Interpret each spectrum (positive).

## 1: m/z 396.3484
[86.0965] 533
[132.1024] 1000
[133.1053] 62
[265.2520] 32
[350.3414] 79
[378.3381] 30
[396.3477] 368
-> [M+H]+ of FA 18:1 amide of leucine, C24H45NO3; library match, given at the level the spectrum supports. Retention 7.7 min.
Peaks:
- m/z 86.0965 C5H12N+
- m/z 132.1024 C6H14NO2+
- m/z 350.3414 C23H44NO+ loss of CH2O2
- m/z 396.3477 C24H46NO3+ (precursor)

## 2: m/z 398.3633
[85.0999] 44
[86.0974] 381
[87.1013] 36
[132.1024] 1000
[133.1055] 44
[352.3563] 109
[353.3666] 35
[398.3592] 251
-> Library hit: CCCCCCCCCCCCCCCCCC(=O)NC(CC(C)C)C(=O)O; C24H47NO3; [M+H]+. Chain, branch and double-bond positions are not determined. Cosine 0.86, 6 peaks. Retention 8.1 min.
Peaks:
- m/z 86.0974 C5H12N+
- m/z 132.1024 C6H14NO2+

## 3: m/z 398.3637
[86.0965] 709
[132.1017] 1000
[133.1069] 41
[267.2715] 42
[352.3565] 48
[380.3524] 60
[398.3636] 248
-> Level 2: C24H47NO3 | [M+H]+ | CCCCCCCCCCCCCCCCCC(=O)NC(CC(C)C)C(=O)O Branching and double-bond position are not determined by this spectrum. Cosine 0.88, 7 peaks. Retention 8.0 min.
Peaks:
- m/z 86.0965 C5H12N+
- m/z 132.1017 C6H14NO2+
- m/z 398.3636 C24H48NO3+ (precursor)

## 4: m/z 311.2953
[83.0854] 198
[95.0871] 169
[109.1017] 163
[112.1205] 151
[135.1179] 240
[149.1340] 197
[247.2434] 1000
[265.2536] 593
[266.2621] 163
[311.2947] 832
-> The ion is C20H39O2+. Retention 8.8 min.
Peaks:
- m/z 83.0854 C6H11+
- m/z 109.1017 C8H13+
- m/z 135.1179 C10H15+
- m/z 247.2434 C18H31+ loss of C2H8O2
- m/z 265.2536 C18H33O+ loss of C2H6O
- m/z 311.2947 C20H39O2+ (precursor)

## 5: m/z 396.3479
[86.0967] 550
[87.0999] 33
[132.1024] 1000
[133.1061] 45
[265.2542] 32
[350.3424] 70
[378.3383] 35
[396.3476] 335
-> FA 18:1 amide of leucine, C24H45NO3, [M+H]+ (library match). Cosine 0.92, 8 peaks. Retention 7.7 min.
Peaks:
- m/z 86.0967 C5H12N+
- m/z 132.1024 C6H14NO2+
- m/z 265.2542 C18H33O+
- m/z 350.3424 C23H44NO+ loss of CH2O2
- m/z 396.3476 C24H46NO3+ (precursor)

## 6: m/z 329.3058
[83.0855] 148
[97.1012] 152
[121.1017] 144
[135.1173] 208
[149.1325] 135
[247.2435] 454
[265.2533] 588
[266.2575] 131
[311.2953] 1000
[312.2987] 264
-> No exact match. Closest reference: Methyl 12-hydroxyoctadecanoate, CCCCCCC(O)CCCCCCCCCCC(=O)OC ([M+H]+ 315.2894), shifted by +14.0157 (+CH2). That gives C20H40O3 ([M+H]+). Suggests one more CH2 (methylated form or homolog). The scaffold is a hypothesis. Retention 7.7 min.
Peaks:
- m/z 83.0855 C6H11+
- m/z 97.1012 C7H13+
- m/z 121.1017 C9H13+
- m/z 135.1173 C10H15+
- m/z 149.1325 C11H17+
- m/z 247.2435 C18H31+ loss of C2H10O3
- m/z 265.2533 C18H33O+ loss of C2H8O2
- m/z 311.2953 C20H39O2+ loss of H2O

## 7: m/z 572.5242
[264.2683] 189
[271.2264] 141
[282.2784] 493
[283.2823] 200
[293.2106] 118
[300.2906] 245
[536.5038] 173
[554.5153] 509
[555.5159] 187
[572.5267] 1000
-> Ion C34H70NO5+, likely [M+H]+ of C34H69NO5; structure open. Retention 9.2 min.
Peaks:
- m/z 264.2683 C18H34N+
- m/z 271.2264 C16H31O3+
- m/z 300.2906 C18H38NO2+
- m/z 536.5038 C34H66NO3+ loss of 2 H2O
- m/z 554.5153 C34H68NO4+ loss of H2O
- m/z 572.5267 C34H70NO5+ (precursor)

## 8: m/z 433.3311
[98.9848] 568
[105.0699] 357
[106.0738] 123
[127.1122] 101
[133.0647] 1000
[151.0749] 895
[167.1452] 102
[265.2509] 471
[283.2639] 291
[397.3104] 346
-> The ion is C27H45O4+. Retention 8.0 min.
Peaks:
- m/z 105.0699 C8H9+
- m/z 127.1122 C8H15O+
- m/z 133.0647 C9H9O+
- m/z 151.0749 C9H11O2+
- m/z 283.2639 C18H35O2+
- m/z 397.3104 C27H41O2+ loss of 2 H2O

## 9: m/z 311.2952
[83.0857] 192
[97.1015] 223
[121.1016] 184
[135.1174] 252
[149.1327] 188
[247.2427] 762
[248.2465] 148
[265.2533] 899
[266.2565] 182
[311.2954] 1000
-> C20H38O2, seen as [M+H]+: FA 18:1 ethyl ester. Double-bond position and branching are not determined. Possibly an in-source product of scan 6. Retention 7.6 min.
Peaks:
- m/z 83.0857 C6H11+
- m/z 97.1015 C7H13+
- m/z 121.1016 C9H13+
- m/z 135.1174 C10H15+
- m/z 149.1327 C11H17+
- m/z 247.2427 C18H31+ loss of C2H8O2
- m/z 265.2533 C18H33O+ loss of C2H6O
- m/z 311.2954 C20H39O2+ (precursor)

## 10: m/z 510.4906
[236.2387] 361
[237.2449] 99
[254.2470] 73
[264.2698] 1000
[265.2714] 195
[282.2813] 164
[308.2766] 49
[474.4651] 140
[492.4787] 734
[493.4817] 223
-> Cer 32:1;O2, C32H63NO3, [M+H]+; ceramide by its class-specific fragments. Retention 9.4 min.
Peaks:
- m/z 236.2387 C16H30N+
- m/z 264.2698 C18H34N+
- m/z 492.4787 C32H62NO2+ loss of H2O

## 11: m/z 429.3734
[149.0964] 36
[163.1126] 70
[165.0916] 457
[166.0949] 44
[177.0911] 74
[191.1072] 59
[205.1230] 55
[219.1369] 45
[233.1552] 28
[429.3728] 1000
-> The ion is C29H49O2+. Retention 9.1 min.
Peaks:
- m/z 149.0964 C10H13O+
- m/z 163.1126 C11H15O+
- m/z 165.0916 C10H13O2+
- m/z 177.0911 C11H13O2+
- m/z 191.1072 C12H15O2+
- m/z 205.1230 C13H17O2+
- m/z 233.1552 C15H21O2+
- m/z 429.3728 C29H49O2+ (precursor)

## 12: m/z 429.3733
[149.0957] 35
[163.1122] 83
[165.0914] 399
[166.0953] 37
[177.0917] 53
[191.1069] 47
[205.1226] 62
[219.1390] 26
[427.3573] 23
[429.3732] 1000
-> The ion is C29H49O2+. Retention 9.1 min.
Peaks:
- m/z 149.0957 C10H13O+
- m/z 163.1122 C11H15O+
- m/z 165.0914 C10H13O2+
- m/z 177.0917 C11H13O2+
- m/z 191.1069 C12H15O2+
- m/z 205.1226 C13H17O2+
- m/z 219.1390 C14H19O2+
- m/z 429.3732 C29H49O2+ (precursor)

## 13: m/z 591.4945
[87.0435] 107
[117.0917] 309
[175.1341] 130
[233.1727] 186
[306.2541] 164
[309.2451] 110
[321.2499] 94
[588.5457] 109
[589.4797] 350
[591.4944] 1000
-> No annotation. Retention 9.3 min.

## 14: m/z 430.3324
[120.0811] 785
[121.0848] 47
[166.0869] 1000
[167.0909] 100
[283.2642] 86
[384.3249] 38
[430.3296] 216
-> Ion C27H44NO3+, likely [M+H]+ of C27H43NO3; structure open. Retention 7.7 min.
Peaks:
- m/z 120.0811 C8H10N+
- m/z 166.0869 C9H12NO2+
- m/z 283.2642 C18H35O2+
- m/z 430.3296 C27H44NO3+ (precursor)

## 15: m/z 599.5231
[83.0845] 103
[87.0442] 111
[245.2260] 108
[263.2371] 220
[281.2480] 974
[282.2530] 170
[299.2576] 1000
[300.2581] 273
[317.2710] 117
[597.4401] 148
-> No confident match or formula. Retention 8.9 min.

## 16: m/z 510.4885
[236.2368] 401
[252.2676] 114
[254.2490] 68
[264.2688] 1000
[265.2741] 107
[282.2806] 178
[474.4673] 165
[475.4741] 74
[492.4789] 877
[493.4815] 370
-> ceramide; Cer 32:1;O2; C32H63NO3; [M+H]+. Retention 9.3 min.
Peaks:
- m/z 236.2368 C16H30N+
- m/z 254.2490 C16H32NO+
- m/z 264.2688 C18H34N+
- m/z 282.2806 C18H36NO+
- m/z 474.4673 C32H60NO+ loss of 2 H2O
- m/z 492.4789 C32H62NO2+ loss of H2O

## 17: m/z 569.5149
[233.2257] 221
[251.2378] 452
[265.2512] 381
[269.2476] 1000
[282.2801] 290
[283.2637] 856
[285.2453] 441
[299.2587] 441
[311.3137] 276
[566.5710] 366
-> The ion is C35H69O5+. Retention 9.3 min.
Peaks:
- m/z 251.2378 C17H31O+
- m/z 269.2476 C17H33O2+
- m/z 283.2637 C18H35O2+
- m/z 299.2587 C18H35O3+

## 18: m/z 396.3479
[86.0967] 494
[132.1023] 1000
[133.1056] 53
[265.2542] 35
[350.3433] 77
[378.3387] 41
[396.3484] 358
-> FA 18:1 amide of leucine, C24H45NO3, [M+H]+ (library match). Retention 7.7 min.
Peaks:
- m/z 86.0967 C5H12N+
- m/z 132.1023 C6H14NO2+
- m/z 265.2542 C18H33O+
- m/z 350.3433 C23H44NO+ loss of CH2O2
- m/z 396.3484 C24H46NO3+ (precursor)

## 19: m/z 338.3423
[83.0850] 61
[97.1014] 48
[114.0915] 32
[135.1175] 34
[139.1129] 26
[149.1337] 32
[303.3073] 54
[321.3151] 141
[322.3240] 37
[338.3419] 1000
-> Ion C22H44NO+, likely [M+H]+ of C22H43NO; structure open. Retention 8.4 min.
Peaks:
- m/z 83.0850 C6H11+
- m/z 97.1014 C7H13+
- m/z 114.0915 C6H12NO+
- m/z 135.1175 C10H15+
- m/z 139.1129 C9H15O+
- m/z 149.1337 C11H17+
- m/z 321.3151 C22H41O+ loss of NH3
- m/z 338.3419 C22H44NO+ (precursor)

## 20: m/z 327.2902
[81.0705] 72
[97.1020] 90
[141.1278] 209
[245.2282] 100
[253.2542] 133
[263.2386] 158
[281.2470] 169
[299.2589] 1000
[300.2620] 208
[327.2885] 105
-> Ion C20H39O3+, likely [M+H]+ of C20H38O3; structure open. Retention 7.7 min.
Possible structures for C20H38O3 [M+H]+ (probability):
- ethyl 10-oxooctadecanoate, CCCCCCCCC(=O)CCCCCCCCC(=O)OCC (25%)
- none of these (75%)
Peaks:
- m/z 81.0705 C6H9+
- m/z 97.1020 C7H13+
- m/z 141.1278 C9H17O+
- m/z 253.2542 C17H33O+ loss of C3H6O2
- m/z 263.2386 C18H31O+ loss of C2H8O2
- m/z 281.2470 C18H33O2+ loss of C2H6O
- m/z 299.2589 C18H35O3+ loss of C2H4
- m/z 327.2885 C20H39O3+ (precursor)

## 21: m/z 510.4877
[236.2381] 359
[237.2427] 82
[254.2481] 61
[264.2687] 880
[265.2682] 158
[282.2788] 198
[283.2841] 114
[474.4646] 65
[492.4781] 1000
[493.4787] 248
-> Cer 32:1;O2, C32H63NO3, [M+H]+; ceramide by its class-specific fragments. Only the total of carbons and double bonds is known. Retention 9.3 min.
Peaks:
- m/z 236.2381 C16H30N+
- m/z 254.2481 C16H32NO+
- m/z 264.2687 C18H34N+
- m/z 282.2788 C18H36NO+
- m/z 492.4781 C32H62NO2+ loss of H2O

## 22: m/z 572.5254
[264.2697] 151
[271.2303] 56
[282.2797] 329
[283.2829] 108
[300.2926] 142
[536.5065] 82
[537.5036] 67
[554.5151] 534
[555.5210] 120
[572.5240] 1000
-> Ion C34H70NO5+, likely [M+H]+ of C34H69NO5; structure open. Retention 9.2 min.
Peaks:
- m/z 264.2697 C18H34N+
- m/z 271.2303 C19H29N+•
- m/z 282.2797 C18H36NO+
- m/z 536.5065 C34H66NO3+ loss of 2 H2O
- m/z 554.5151 C34H68NO4+ loss of H2O
- m/z 572.5240 C34H70NO5+ (precursor)

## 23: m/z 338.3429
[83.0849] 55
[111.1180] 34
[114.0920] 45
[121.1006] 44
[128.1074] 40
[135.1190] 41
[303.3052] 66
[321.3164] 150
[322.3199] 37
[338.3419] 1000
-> Ion C22H44NO+, likely [M+H]+ of C22H43NO; structure open. Retention 8.4 min.
Peaks:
- m/z 83.0849 C6H11+
- m/z 111.1180 C8H15+
- m/z 114.0920 C6H12NO+
- m/z 121.1006 C9H13+
- m/z 128.1074 C7H14NO+
- m/z 303.3052 C22H39+ loss of H2O + NH3
- m/z 321.3164 C22H41O+ loss of NH3
- m/z 338.3419 C22H44NO+ (precursor)

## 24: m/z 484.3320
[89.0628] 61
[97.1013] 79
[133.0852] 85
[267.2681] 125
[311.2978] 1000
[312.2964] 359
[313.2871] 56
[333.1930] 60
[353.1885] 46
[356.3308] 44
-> No confident match or formula. Retention 7.9 min.

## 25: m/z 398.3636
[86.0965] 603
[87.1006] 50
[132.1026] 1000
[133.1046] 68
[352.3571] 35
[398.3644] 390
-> Level 2: C24H47NO3 | [M+H]+ | CCCCCCCCCCCCCCCCCC(=O)NC(CC(C)C)C(=O)O Chain, branch and double-bond positions are not determined. Retention 8.1 min.
Peaks:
- m/z 86.0965 C5H12N+
- m/z 132.1026 C6H14NO2+
- m/z 398.3644 C24H48NO3+ (precursor)

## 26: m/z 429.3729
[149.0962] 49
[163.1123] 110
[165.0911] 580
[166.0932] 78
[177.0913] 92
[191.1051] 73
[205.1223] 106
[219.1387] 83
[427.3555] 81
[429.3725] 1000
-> The ion is C29H49O2+. Likely class: Prenol lipids. Retention 9.1 min.
Possible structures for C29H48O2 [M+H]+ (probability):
- Cc1c(C)c2c(c(C)c1O)CCC(C)(C=CCC(C)CCCC(C)CCCC(C)C)O2 (26%)
- none of these (74%)
Peaks:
- m/z 149.0962 C10H13O+
- m/z 163.1123 C11H15O+
- m/z 165.0911 C10H13O2+
- m/z 177.0913 C11H13O2+
- m/z 205.1223 C13H17O2+
- m/z 219.1387 C14H19O2+
- m/z 429.3725 C29H49O2+ (precursor)

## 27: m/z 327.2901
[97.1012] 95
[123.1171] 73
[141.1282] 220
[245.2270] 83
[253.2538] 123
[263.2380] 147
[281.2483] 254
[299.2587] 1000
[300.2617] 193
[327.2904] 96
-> Ion C20H39O3+, likely [M+H]+ of C20H38O3; structure open. Likely class: Fatty Acyls. Retention 7.8 min.
Possible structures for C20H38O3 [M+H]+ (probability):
- ethyl 10-oxooctadecanoate, CCCCCCCCC(=O)CCCCCCCCC(=O)OCC (25%)
- none of these (75%)
Peaks:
- m/z 97.1012 C7H13+
- m/z 123.1171 C9H15+
- m/z 141.1282 C9H17O+
- m/z 245.2270 C18H29+ loss of C2H10O3
- m/z 253.2538 C17H33O+ loss of C3H6O2
- m/z 263.2380 C18H31O+ loss of C2H8O2
- m/z 281.2483 C18H33O2+ loss of C2H6O
- m/z 299.2587 C18H35O3+ loss of C2H4
- m/z 327.2904 C20H39O3+ (precursor)

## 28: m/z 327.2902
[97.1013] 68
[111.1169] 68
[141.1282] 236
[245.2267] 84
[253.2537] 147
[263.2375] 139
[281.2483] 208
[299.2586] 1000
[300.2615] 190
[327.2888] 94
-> Ion C20H39O3+, likely [M+H]+ of C20H38O3; structure open. Likely class: Fatty Acyls. Retention 7.8 min.
Possible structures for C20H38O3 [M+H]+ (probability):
- ethyl 10-oxooctadecanoate, CCCCCCCCC(=O)CCCCCCCCC(=O)OCC (25%)
- none of these (75%)
Peaks:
- m/z 97.1013 C7H13+
- m/z 111.1169 C8H15+
- m/z 141.1282 C9H17O+
- m/z 245.2267 C18H29+ loss of C2H10O3
- m/z 253.2537 C17H33O+ loss of C3H6O2
- m/z 263.2375 C18H31O+ loss of C2H8O2
- m/z 281.2483 C18H33O2+ loss of C2H6O
- m/z 299.2586 C18H35O3+ loss of C2H4
- m/z 327.2888 C20H39O3+ (precursor)

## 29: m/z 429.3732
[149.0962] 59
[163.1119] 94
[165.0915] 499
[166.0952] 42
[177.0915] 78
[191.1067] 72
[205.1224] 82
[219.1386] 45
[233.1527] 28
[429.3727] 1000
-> The ion is C29H49O2+. Retention 9.1 min.
Peaks:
- m/z 149.0962 C10H13O+
- m/z 163.1119 C11H15O+
- m/z 165.0915 C10H13O2+
- m/z 177.0915 C11H13O2+
- m/z 191.1067 C12H15O2+
- m/z 205.1224 C13H17O2+
- m/z 219.1386 C14H19O2+
- m/z 429.3727 C29H49O2+ (precursor)

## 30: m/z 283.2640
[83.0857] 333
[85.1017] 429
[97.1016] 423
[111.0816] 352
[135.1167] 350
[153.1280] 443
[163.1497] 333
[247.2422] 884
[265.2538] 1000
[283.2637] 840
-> The ion is C18H35O2+. Retention 7.7 min.
Peaks:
- m/z 83.0857 C6H11+
- m/z 85.1017 C6H13+
- m/z 97.1016 C7H13+
- m/z 111.0816 C7H11O+
- m/z 135.1167 C10H15+
- m/z 153.1280 C10H17O+
- m/z 247.2422 C18H31+ loss of 2 H2O
- m/z 265.2538 C18H33O+ loss of H2O
- m/z 283.2637 C18H35O2+ (precursor)

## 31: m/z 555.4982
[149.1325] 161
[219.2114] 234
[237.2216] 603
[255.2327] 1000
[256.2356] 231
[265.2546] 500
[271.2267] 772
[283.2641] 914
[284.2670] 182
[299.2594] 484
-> Ion C34H67O5+, likely [M+H]+ of C34H66O5; structure open. Retention 9.1 min.
Peaks:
- m/z 149.1325 C11H17+
- m/z 219.2114 C16H27+
- m/z 237.2216 C16H29O+
- m/z 255.2327 C16H31O2+
- m/z 271.2267 C16H31O3+
- m/z 283.2641 C18H35O2+
- m/z 299.2594 C18H35O3+

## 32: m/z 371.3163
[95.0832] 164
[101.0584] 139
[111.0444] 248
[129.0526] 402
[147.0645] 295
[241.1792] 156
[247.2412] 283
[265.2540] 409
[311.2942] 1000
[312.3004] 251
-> The ion is C22H43O4+. Retention 8.3 min.
Peaks:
- m/z 111.0444 C6H7O2+
- m/z 265.2540 C18H33O+
- m/z 311.2942 C20H39O2+ loss of C2H4O2

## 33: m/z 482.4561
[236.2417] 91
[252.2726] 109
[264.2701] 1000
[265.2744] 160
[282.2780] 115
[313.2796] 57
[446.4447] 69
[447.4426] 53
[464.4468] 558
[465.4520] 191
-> ceramide; Cer 18:1;O2/12:0; C30H59NO3; [M+H]+. Retention 8.8 min.
Peaks:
- m/z 264.2701 C18H34N+
- m/z 464.4468 C30H58NO2+ loss of H2O

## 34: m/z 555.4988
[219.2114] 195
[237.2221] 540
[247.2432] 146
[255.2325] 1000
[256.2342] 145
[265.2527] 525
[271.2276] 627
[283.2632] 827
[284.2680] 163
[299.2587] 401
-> Ion C34H67O5+, likely [M+H]+ of C34H66O5; structure open. Retention 9.1 min.
Peaks:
- m/z 219.2114 C16H27+
- m/z 237.2221 C16H29O+
- m/z 247.2432 C18H31+
- m/z 255.2325 C16H31O2+
- m/z 265.2527 C18H33O+
- m/z 271.2276 C16H31O3+
- m/z 283.2632 C18H35O2+
- m/z 299.2587 C18H35O3+

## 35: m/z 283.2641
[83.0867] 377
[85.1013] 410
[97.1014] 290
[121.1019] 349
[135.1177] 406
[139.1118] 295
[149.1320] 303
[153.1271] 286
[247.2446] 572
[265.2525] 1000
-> The ion is C18H35O2+. Retention 7.8 min.
Peaks:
- m/z 83.0867 C6H11+
- m/z 85.1013 C6H13+
- m/z 97.1014 C7H13+
- m/z 121.1019 C9H13+
- m/z 135.1177 C10H15+
- m/z 139.1118 C9H15O+
- m/z 149.1320 C11H17+
- m/z 153.1271 C10H17O+
- m/z 265.2525 C18H33O+ loss of H2O

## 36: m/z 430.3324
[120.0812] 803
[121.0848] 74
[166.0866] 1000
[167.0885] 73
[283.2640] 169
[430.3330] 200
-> Ion C27H44NO3+, likely [M+H]+ of C27H43NO3; structure open. Likely class: Carboxylic acids and derivatives. Retention 7.7 min.
Peaks:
- m/z 120.0812 C8H10N+
- m/z 166.0866 C9H12NO2+
- m/z 283.2640 C18H35O2+
- m/z 430.3330 C27H44NO3+ (precursor)

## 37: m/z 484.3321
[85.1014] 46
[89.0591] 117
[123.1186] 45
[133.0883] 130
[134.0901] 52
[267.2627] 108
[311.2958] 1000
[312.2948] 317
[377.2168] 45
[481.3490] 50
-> Unknown. Retention 7.9 min.

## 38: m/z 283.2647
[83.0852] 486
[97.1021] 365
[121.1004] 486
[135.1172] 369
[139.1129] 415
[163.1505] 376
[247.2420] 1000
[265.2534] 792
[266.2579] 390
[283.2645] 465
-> The ion is C18H35O2+. Retention 7.8 min.
Peaks:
- m/z 83.0852 C6H11+
- m/z 97.1021 C7H13+
- m/z 135.1172 C10H15+
- m/z 139.1129 C9H15O+
- m/z 247.2420 C18H31+ loss of 2 H2O
- m/z 265.2534 C18H33O+ loss of H2O
- m/z 283.2645 C18H35O2+ (precursor)

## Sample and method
Source: Homo sapiens
Instrument: maXis impact HD
Sample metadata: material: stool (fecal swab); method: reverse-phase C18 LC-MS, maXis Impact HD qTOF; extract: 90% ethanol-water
Data set: American Gut Phase 1 - Metabolomics
Tags: human, stool, fecal, metabolome
MassIVE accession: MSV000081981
